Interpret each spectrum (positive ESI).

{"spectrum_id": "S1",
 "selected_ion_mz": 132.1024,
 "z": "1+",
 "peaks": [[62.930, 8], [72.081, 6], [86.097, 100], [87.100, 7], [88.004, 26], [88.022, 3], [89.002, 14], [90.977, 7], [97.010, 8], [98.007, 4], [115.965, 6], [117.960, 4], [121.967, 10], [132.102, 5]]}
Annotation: C6H14NO2+; most likely C6H13NO2 as [M+H]+. No structure assigned. Likely class: Carboxylic acids and derivatives. Retention 366 s.
Peaks: 72.081 = C4H10N+ loss of C2H4O2 | 86.097 = C5H12N+ loss of CH2O2 | 132.102 = C6H14NO2+ (precursor)
Candidates for C6H13NO2 [M+H]+, with the chance of each: Leucine, CC(C)CC(N)C(=O)O, p=0.38 | Isoleucine, CCC(C)C(N)C(=O)O, p=0.13 | something else, p=0.49

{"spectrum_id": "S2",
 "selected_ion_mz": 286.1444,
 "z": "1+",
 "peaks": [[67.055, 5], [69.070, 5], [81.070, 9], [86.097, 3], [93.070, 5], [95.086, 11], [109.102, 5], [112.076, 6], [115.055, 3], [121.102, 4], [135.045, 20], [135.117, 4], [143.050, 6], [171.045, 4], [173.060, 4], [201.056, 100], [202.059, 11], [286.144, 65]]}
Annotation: Tentative: Piperine (C17H19NO3, [M+H]+), O1COc2cc(C=CC=CC(=O)N3CCCCC3)ccc21, or a close isomer. Compound class: Alkaloids and derivatives. Retention 287 s.
Peaks: 69.070 = C5H9+ | 86.097 = C5H12N+ | 112.076 = C6H10NO+ | 115.055 = C9H7+ | 135.045 = C8H7O2+ | 143.050 = C10H7O+ | 171.045 = C11H7O2+ | 173.060 = C11H9O2+ | 201.056 = C12H9O3+ loss of C5H11N | 286.144 = C17H20NO3+ (precursor)

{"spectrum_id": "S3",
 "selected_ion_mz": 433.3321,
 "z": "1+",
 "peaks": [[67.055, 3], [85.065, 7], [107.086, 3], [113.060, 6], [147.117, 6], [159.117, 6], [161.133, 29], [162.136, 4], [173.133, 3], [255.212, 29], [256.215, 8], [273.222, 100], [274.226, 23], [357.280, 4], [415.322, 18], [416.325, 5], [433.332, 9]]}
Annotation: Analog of Tigogenin (CC1CCC2(OC1)OC1CC3C4CCC5CC(O)CCC5(C)C4CCC3(C)C1C2C); mass difference +15.9949, +O. Formula C27H44O4, [M+H]+. The formula is firmer than the structure. Retention 340 s.
Peaks: 67.055 = C5H7+ | 85.065 = C5H9O+ | 107.086 = C8H11+ | 147.117 = C11H15+ | 159.117 = C12H15+ | 161.133 = C12H17+ | 173.133 = C13H17+ | 255.212 = C19H27+ | 273.222 = C19H29O+ | 433.332 = C27H45O4+ (precursor)

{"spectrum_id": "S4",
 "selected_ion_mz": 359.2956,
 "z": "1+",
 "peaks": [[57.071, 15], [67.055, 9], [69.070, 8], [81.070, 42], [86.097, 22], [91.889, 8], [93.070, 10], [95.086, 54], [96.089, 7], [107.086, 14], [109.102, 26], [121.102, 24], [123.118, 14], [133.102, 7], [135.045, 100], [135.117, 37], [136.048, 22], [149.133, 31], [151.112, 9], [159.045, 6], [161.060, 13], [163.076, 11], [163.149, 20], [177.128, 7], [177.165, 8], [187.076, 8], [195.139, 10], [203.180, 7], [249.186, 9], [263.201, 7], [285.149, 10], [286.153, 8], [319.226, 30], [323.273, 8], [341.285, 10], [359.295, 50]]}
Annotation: Formula only (level 4): ion C24H39O2+; adduct uncertain. Retention 347 s.
Peaks: 57.071 = C4H9+ | 67.055 = C5H7+ | 69.070 = C5H9+ | 81.070 = C6H9+ | 93.070 = C7H9+ | 95.086 = C7H11+ | 107.086 = C8H11+ | 109.102 = C8H13+ | 121.102 = C9H13+ | 123.118 = C9H15+ | 133.102 = C10H13+ | 135.045 = C8H7O2+ | 135.117 = C10H15+ | 149.133 = C11H17+ | 151.112 = C10H15O+ | 161.060 = C10H9O2+ | 163.076 = C10H11O2+ | 163.149 = C12H19+ | 177.128 = C12H17O+ | 177.165 = C13H21+ | 195.139 = C12H19O2+ | 203.180 = C15H23+ | 249.186 = C16H25O2+ | 263.201 = C17H27O2+ loss of C7H12 | 341.285 = C24H37O+ loss of H2O | 359.295 = C24H39O2+ (precursor)

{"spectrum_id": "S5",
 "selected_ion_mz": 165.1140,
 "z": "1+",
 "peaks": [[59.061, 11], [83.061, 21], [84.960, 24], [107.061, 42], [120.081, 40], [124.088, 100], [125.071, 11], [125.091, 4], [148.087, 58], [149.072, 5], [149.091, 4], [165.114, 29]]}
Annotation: Ion formula C8H13N4+; adduct and structure open. Retention 377 s.
Peaks: 59.061 = C2H7N2+ | 83.061 = C4H7N2+ loss of C4H6N2 | 107.061 = C6H7N2+ loss of C2H6N2 | 124.088 = C6H10N3+ loss of C2H3N | 148.087 = C8H10N3+ loss of NH3 | 165.114 = C8H13N4+ (precursor)

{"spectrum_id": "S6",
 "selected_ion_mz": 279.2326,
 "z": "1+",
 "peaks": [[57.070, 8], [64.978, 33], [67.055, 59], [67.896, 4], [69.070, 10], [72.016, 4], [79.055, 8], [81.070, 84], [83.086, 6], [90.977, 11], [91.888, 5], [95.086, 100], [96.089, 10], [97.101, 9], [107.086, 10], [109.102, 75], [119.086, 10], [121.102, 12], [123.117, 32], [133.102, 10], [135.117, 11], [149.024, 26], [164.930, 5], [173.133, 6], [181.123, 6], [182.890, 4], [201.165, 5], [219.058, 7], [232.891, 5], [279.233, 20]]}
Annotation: Ion formula C18H31O2+; adduct and structure open. Likely class: Fatty Acyls. Retention 387 s.
Peaks: 57.070 = C4H9+ | 67.055 = C5H7+ | 69.070 = C5H9+ | 79.055 = C6H7+ | 81.070 = C6H9+ | 83.086 = C6H11+ | 95.086 = C7H11+ | 97.101 = C7H13+ | 107.086 = C8H11+ | 109.102 = C8H13+ | 119.086 = C9H11+ | 121.102 = C9H13+ | 123.117 = C9H15+ | 133.102 = C10H13+ | 135.117 = C10H15+ | 181.123 = C11H17O2+ loss of C7H14 | 201.165 = C15H21+ loss of C3H10O2 | 279.233 = C18H31O2+ (precursor)

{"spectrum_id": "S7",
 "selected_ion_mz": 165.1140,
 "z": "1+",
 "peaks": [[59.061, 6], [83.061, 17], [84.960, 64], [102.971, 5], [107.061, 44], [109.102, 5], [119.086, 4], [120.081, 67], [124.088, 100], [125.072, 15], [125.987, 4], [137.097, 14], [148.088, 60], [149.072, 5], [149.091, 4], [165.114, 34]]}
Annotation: Ion formula C8H13N4+; adduct and structure open. Retention 353 s.
Peaks: 59.061 = C2H7N2+ | 83.061 = C4H7N2+ loss of C4H6N2 | 107.061 = C6H7N2+ loss of C2H6N2 | 124.088 = C6H10N3+ loss of C2H3N | 148.088 = C8H10N3+ loss of NH3 | 165.114 = C8H13N4+ (precursor)

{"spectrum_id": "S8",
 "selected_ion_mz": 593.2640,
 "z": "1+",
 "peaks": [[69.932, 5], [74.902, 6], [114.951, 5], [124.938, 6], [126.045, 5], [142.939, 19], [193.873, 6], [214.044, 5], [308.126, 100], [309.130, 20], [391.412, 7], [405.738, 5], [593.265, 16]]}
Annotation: Ion formula C34H38N2NaO6+; adduct and structure open. Likely class: Benzodioxoles. Another ion of the same compound would help confirm this. Retention 321 s.
Peaks: 308.126 = C17H19NNaO3+ | 593.265 = C34H38N2NaO6+ (precursor)

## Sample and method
Organism or sample type: Homo sapiens
Instrument: Q Exactive
Material form: aqueous
Extract: methanol-water (1:1)
Treatment: vegan diet
Material: feces
Method: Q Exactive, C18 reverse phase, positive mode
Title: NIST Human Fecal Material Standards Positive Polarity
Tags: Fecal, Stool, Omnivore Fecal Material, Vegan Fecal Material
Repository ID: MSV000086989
